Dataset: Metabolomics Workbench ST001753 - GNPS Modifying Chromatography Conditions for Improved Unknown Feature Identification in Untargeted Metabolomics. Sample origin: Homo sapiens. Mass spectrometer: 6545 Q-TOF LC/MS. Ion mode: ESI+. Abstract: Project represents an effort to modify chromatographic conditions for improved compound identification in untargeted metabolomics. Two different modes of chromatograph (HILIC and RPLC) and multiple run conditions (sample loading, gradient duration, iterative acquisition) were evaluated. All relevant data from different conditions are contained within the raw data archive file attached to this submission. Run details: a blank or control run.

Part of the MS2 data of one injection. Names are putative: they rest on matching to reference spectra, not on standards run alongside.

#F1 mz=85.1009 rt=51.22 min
41.0392 (100, C3H5+ (C3H8 lost)), 42.0343 (31), 43.0549 (41, C3H7+ (C3H6 lost))
Assignment: Composition C6H13+; not identified further. (p = 0.92).
Ranked candidates for C6H12 [M+H]+: 4-Methyl-1-pentene, C=CCC(C)C 0.15 | not listed 0.85

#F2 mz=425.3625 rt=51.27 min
43.0549 (7), 57.0704 (46, C4H9+ (*CC(C)C)), 71.0859 (100, C5H11+ (*CCC(C)C)), 81.0703 (14, C6H9+), 85.1012 (49, C6H13+ (*CCCC(C)C)), 109.0646 (13, C7H9O+), 127.0754 (19, C7H11O2+), 127.1484 (4, C9H19+ (*CCCCCCC(C)C)), 155.0701 (83, C8H11O3+)
Assignment: Neutral formula C26H48O4 ([M+H]+); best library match DINCH, SMILES CC(C)CCCCCCOC(=O)C1CCCCC1C(=O)OCCCCCCC(C)C.

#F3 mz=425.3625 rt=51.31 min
43.0543 (7), 57.0702 (58, C4H9+ (*CC(C)C)), 71.0855 (100, C5H11+ (*CCC(C)C)), 81.0697 (15, C6H9+), 85.1010 (53, C6H13+ (*CCCC(C)C)), 109.0641 (13, C7H9O+), 127.0748 (17, C7H11O2+), 127.1479 (4, C9H19+ (*CCCCCCC(C)C)), 155.0700 (76, C8H11O3+)
Assignment: [M+H]+, C26H48O4, CC(C)CCCCCCOC(=O)C1CCCCC1C(=O)OCCCCCCC(C)C, DINCH [level 2]

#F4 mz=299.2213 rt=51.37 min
43.0538 (13, C3H7+), 45.0415 (18), 45.0505 (4), 57.0700 (100, C4H9+), 71.0853 (54, C5H11+), 81.0688 (39, C6H9+), 85.0964 (16), 109.0653 (63, C7H9O+ (C10H22O3 lost)), 127.0745 (36, C7H11O2+ (C10H20O2 lost)), 155.0685 (65)
Assignment: Likely formula C17H30O4 ([M+H]+, ion C17H31O4+). (p = 0.98).
Ranked candidates for C17H30O4 [M+H]+: 2-(7-methyloctoxycarbonyl)cyclohexane-1-carboxylic acid, CC(C)CCCCCCOC(=O)C1CCCCC1C(=O)O (in silico) 0.07 | Mono-isononyl-cyclohexane-1,2-dicarboxylate, CCCCC(C)CCCOC(=O)C1CCCCC1C(=O)O 0.05 | not listed 0.88

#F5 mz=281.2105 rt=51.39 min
41.0381 (4, C3H5+), 43.0550 (67, C3H7+), 57.0703 (98, C4H9+), 71.0862 (100, C5H11+), 81.0701 (71, C6H9+), 85.1016 (36, C6H13+ (C11H16O3 lost)), 99.0805 (5, C6H11O+ (C11H18O2 lost)), 109.0654 (19, C7H9O+ (C10H20O2 lost)), 127.0744 (15, C7H11O2+ (C10H18O lost))
Assignment: Composition C17H29O3+; not identified further. (p = 0.99)

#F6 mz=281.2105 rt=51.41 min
41.0391 (6, C3H5+), 43.0550 (55, C3H7+), 57.0706 (66, C4H9+), 67.0545 (8, C5H7+), 71.0857 (87, C5H11+), 81.0699 (100, C6H9+), 85.1017 (32, C6H13+ (C11H16O3 lost)), 109.0649 (13, C7H9O+ (C10H20O2 lost)), 127.0762 (14, C7H11O2+ (C10H18O lost)), 155.0702 (9, C8H11O3+ (C9H18 lost))
Assignment: Composition C17H29O3+; not identified further. (p = 0.99)

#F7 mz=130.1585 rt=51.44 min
41.0375 (15, C3H5+ (C5H15N lost)), 43.0548 (50, C3H7+ (C5H13N lost)), 57.0707 (100, C4H9+ (C4H11N lost)), 58.0653 (50, C3H8N+ (C5H12 lost)), 100.0719 (19)
Assignment: Composition C8H20N+; not identified further. (p = 1.00)

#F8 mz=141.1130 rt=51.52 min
42.0352 (100), 43.0554 (4), 44.0502 (5, C2H6N+ (C4H7N3 lost)), 58.0664 (15), 69.0437 (6, C3H5N2+ (C3H8N2 lost)), 71.0605 (23, C3H7N2+ (C3H6N2 lost)), 85.0767 (53, C4H9N2+ (C2H4N2 lost)), 98.0705 (10, C4H8N3+ (C2H5N lost)), 112.0878 (54, C5H10N3+ (CH3N lost)), 141.1121 (10, C6H13N4+ precursor)
Assignment: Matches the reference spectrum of Methenamine. Formula C6H12N4, ion [M+H]+, structure C1N2CN3CN1CN(C2)C3.

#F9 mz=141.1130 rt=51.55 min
42.0344 (100, C2H4N+ (C4H9N3 lost)), 44.0501 (33, C2H6N+ (C4H7N3 lost)), 55.0174 (7), 58.0662 (23, C3H8N+ (C3H5N3 lost)), 69.0694 (5), 71.0622 (12), 85.0756 (17, C4H9N2+ (C2H4N2 lost)), 98.0706 (9, C4H8N3+ (C2H5N lost)), 112.0867 (38, C5H10N3+ (CH3N lost)), 141.1094 (8)
Assignment: Putatively Methenamine (C6H12N4, [M+H]+): C1N2CN3CN1CN(C2)C3

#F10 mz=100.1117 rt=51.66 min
44.0498 (100, C2H6N+ (C4H8 lost)), 53.9981 (5), 54.9371 (23), 55.0553 (30, C4H7+ (C2H7N lost)), 83.0837 (21), 100.1137 (21)
Assignment: Likely formula C6H13N ([M+H]+, ion C6H14N+). (p = 0.95).
Ranked candidates for C6H13N [M+H]+: CC1CCCCN1 0.06 | Hexamethyleneimine, C1CCCNCC1 0.04 | 4-Methylpiperidine, CC1CCNCC1 0.03 | not listed 0.87

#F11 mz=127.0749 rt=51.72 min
41.0395 (9, C3H5+ (C4H6O2 lost)), 43.0546 (22, C3H7+ (C4H4O2 lost)), 53.0390 (10, C4H5+ (C3H6O2 lost)), 57.9360 (9), 67.0533 (7, C5H7+ (C2H4O2 lost)), 77.0378 (7, C6H5+ (CH6O2 lost)), 79.0552 (12, C6H7+ (CH4O2 lost)), 81.0699 (100, C6H9+ (CH2O2 lost)), 82.0635 (5), 85.0471 (4)
Assignment: Composition C7H11O2+; not identified further. (p = 1.00)

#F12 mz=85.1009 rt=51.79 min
40.9705 (45), 40.9822 (9), 41.0394 (100, C3H5+ (C3H8 lost)), 42.0366 (32), 43.0550 (62, C3H7+ (C3H6 lost))
Assignment: Composition C6H13+; not identified further. (p = 0.92)

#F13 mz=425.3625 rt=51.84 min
43.0547 (8), 57.0704 (59, C4H9+ (*CC(C)C)), 71.0860 (100, C5H11+ (*CCC(C)C)), 81.0701 (16, C6H9+), 85.1013 (63, C6H13+ (*CCCC(C)C)), 109.0647 (15, C7H9O+), 127.0753 (17, C7H11O2+), 127.1479 (4, C9H19+ (*CCCCCCC(C)C)), 155.0704 (93, C8H11O3+)
Assignment: DINCH, C26H48O4, [M+H]+, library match (level 2). SMILES CC(C)CCCCCCOC(=O)C1CCCCC1C(=O)OCCCCCCC(C)C

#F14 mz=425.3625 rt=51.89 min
43.0544 (6), 57.0700 (57, C4H9+ (*CC(C)C)), 71.0853 (100, C5H11+ (*CCC(C)C)), 81.0694 (13, C6H9+), 85.1010 (56, C6H13+ (*CCCC(C)C)), 109.0644 (18, C7H9O+), 127.0745 (19, C7H11O2+), 155.0697 (91, C8H11O3+)
Assignment: Neutral formula C26H48O4 ([M+H]+); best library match DINCH, SMILES CC(C)CCCCCCOC(=O)C1CCCCC1C(=O)OCCCCCCC(C)C.

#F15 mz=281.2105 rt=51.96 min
41.0391 (14, C3H5+), 43.0550 (39, C3H7+), 57.0702 (74, C4H9+), 71.0861 (100, C5H11+), 81.0704 (77, C6H9+), 85.1018 (32, C6H13+ (C11H16O3 lost)), 109.0652 (30, C7H9O+ (C10H20O2 lost)), 127.0759 (14, C7H11O2+ (C10H18O lost)), 155.0713 (9, C8H11O3+ (C9H18 lost))
Assignment: Composition C17H29O3+; not identified further. (p = 0.99)

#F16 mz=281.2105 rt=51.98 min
43.0185 (5, C2H3O+), 43.0550 (40, C3H7+), 57.0703 (74, C4H9+), 71.0857 (100, C5H11+), 81.0706 (63, C6H9+), 85.1015 (45, C6H13+ (C11H16O3 lost)), 109.0645 (14, C7H9O+ (C10H20O2 lost)), 127.0744 (4, C7H11O2+ (C10H18O lost)), 155.0711 (4, C8H11O3+ (C9H18 lost))
Assignment: Composition C17H29O3+; not identified further. (p = 0.99)

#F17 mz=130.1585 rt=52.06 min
41.0404 (39), 55.0560 (9), 57.0707 (100, C4H9+ (C4H11N lost)), 95.0662 (19)
Assignment: Composition C8H20N+; not identified further. (p = 1.00)

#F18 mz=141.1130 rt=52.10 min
42.0348 (100, C2H4N+ (C4H9N3 lost)), 43.0197 (12), 44.0503 (24, C2H6N+ (C4H7N3 lost)), 58.0652 (34, C3H8N+ (C3H5N3 lost)), 69.0463 (9), 71.0618 (11), 85.0765 (71, C4H9N2+ (C2H4N2 lost)), 112.0877 (67, C5H10N3+ (CH3N lost)), 141.1151 (4, C6H13N4+ precursor)
Assignment: C6H12N4, seen as [M+H]+. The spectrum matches Methenamine, C1N2CN3CN1CN(C2)C3 (MSI level 2).

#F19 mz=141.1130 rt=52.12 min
42.0351 (100), 44.0498 (15, C2H6N+ (C4H7N3 lost)), 58.0661 (18, C3H8N+ (C3H5N3 lost)), 68.0518 (9), 71.0597 (8, C3H7N2+ (C3H6N2 lost)), 85.0766 (22, C4H9N2+ (C2H4N2 lost)), 112.0871 (48, C5H10N3+ (CH3N lost)), 141.1127 (9, C6H13N4+ precursor)
Assignment: Level 2: Methenamine | C6H12N4 | [M+H]+ | C1N2CN3CN1CN(C2)C3

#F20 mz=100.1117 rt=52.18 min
41.0393 (28, C3H5+ (C3H9N lost)), 44.0497 (100, C2H6N+ (C4H8 lost)), 55.0545 (31, C4H7+ (C2H7N lost)), 83.0868 (23), 100.1125 (44, C6H14N+ precursor)
Assignment: Composition C6H14N+; not identified further. (p = 1.00)
